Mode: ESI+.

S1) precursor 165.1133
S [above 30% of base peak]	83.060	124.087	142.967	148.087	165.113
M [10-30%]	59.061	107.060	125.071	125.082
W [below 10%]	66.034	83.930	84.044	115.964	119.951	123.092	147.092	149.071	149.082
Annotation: Ion formula C8H13N4+; adduct and structure open. It comes off at 8.7 min.
Peak formulas, by exact mass: 165.113 precursor; 149.082 C7H9N4+ (loss of CH4); 148.087 C8H10N3+ (loss of NH3); 125.082 C5H9N4+ (loss of C3H4); 124.087 C6H10N3+ (loss of C2H3N); 123.092 C7H11N2+ (loss of CH2N2); 107.060 C6H7N2+ (loss of C2H6N2); 83.060 C4H7N2+ (loss of C4H6N2); 59.061 C2H7N2+

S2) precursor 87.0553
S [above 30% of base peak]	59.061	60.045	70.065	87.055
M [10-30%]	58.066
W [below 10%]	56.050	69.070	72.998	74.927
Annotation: Ion C3H7N2O+, likely [M+H]+ of C3H6N2O; structure open. Likely class: Carboxylic acids and derivatives. It comes off at 7.8 min.
Peak formulas, by exact mass: 87.055 precursor; 60.045 C2H6NO+ (loss of HCN); 59.061 C2H7N2+ (loss of CO)
Candidates for C3H6N2O [M+H]+, with the chance of each: N-methanimidoyl-N-methylformamide, CN(C=N)C=O, p=0.31; 3-aminoazetidin-2-one, NC1CNC1=O, p=0.07; N-(methyliminomethyl)formamide, CN=CNC=O, p=0.05; none of these, p=0.57

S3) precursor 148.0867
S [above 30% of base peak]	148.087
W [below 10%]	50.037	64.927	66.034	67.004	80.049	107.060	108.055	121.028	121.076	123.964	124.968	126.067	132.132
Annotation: Ion formula C8H10N3+; adduct and structure open. It comes off at 7.9 min.
Peak formulas, by exact mass: 148.087 precursor; 121.076 C7H9N2+ (loss of HCN); 108.055 C5H6N3+ (loss of C3H4); 107.060 C6H7N2+ (loss of C2H3N); 80.049 C5H6N+ (loss of C3H4N2); 66.034 C4H4N+ (loss of C4H6N2)

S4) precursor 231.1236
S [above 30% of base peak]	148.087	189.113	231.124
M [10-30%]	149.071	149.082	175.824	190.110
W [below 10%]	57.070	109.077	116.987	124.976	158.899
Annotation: Ion formula C12H15N4O+; adduct and structure open. It comes off at 8.3 min.
Peak formulas, by exact mass: 231.124 precursor; 190.110 C11H14N2O+•; 189.113 C10H13N4+ (loss of C2H2O); 149.082 C7H9N4+ (loss of C5H6O); 149.071 C8H9N2O+ (loss of C4H6N2); 148.087 C8H10N3+ (loss of C4H5NO); 109.077 C6H9N2+; 57.070 C4H9+

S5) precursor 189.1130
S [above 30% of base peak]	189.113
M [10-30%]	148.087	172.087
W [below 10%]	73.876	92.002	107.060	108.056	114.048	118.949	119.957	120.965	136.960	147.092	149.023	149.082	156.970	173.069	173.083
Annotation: Ion formula C10H13N4+; adduct and structure open. It comes off at 8.2 min.
Peak formulas, by exact mass: 189.113 precursor; 173.083 C9H9N4+ (loss of CH4); 172.087 C10H10N3+ (loss of NH3); 149.082 C7H9N4+ (loss of C3H4); 148.087 C8H10N3+ (loss of C2H3N); 147.092 C9H11N2+ (loss of CH2N2); 108.056 C5H6N3+ (loss of C5H7N); 107.060 C6H7N2+ (loss of C4H6N2)

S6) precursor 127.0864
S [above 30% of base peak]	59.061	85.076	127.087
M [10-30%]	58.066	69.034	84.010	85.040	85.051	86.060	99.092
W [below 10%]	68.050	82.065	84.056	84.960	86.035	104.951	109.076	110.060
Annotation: Ion formula C6H11N2O+; adduct and structure open. It comes off at 8.4 min.
Peak formulas, by exact mass: 127.087 precursor; 110.060 C6H8NO+ (loss of NH3); 109.076 C6H9N2+ (loss of H2O); 99.092 C5H11N2+ (loss of CO); 86.060 C4H8NO+ (loss of C2H3N); 85.076 C4H9N2+ (loss of C2H2O); 85.040 C3H5N2O+ (loss of C3H6); 82.065 C5H8N+ (loss of CH3NO); 69.034 C4H5O+ (loss of C2H6N2); 68.050 C4H6N+ (loss of C2H5NO); 59.061 C2H7N2+ (loss of C4H4O); 58.066 C3H8N+ (loss of C3H3NO)

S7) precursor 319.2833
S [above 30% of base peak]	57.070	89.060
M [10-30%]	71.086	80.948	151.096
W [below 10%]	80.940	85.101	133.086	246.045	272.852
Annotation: Level 2: Triethylene Glycol Monododecyl Ether | C18H38O4 | [M+H]+ | CCCCCCCCCCCCOCCOCCOCCO Chain isomers are possible. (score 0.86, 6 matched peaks). It comes off at 7.9 min.
Peak formulas, by exact mass: 151.096 C6H15O4+; 85.101 C6H13+; 71.086 C5H11+; 57.070 C4H9+

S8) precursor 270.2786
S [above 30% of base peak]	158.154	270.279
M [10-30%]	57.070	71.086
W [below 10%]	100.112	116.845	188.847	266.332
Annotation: Ion C17H36NO+, likely [M+H]+ of C17H35NO; structure open. It comes off at 8.5 min.
Peak formulas, by exact mass: 270.279 precursor; 158.154 C9H20NO+; 100.112 C6H14N+; 71.086 C5H11+; 57.070 C4H9+
Candidates for C17H35NO [M+H]+, with the chance of each: N,N-bis(2-ethylhexyl)formamide, CCCCC(CC)CN(C=O)CC(CC)CCCC, p=0.28; N,N-dioctylformamide, CCCCCCCCN(C=O)CCCCCCCC, p=0.06; N-octylnonanamide, CCCCCCCCNC(=O)CCCCCCCC, p=0.04; none of these, p=0.62

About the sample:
Source given for the study: food fermentation metagenome
Instrument: Q Exactive
Study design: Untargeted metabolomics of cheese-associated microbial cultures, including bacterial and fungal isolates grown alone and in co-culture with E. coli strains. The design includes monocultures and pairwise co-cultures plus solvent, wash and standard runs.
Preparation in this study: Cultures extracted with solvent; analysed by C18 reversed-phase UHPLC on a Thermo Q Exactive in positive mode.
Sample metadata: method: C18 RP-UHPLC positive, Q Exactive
Project: cheese cultures - Jan 2018
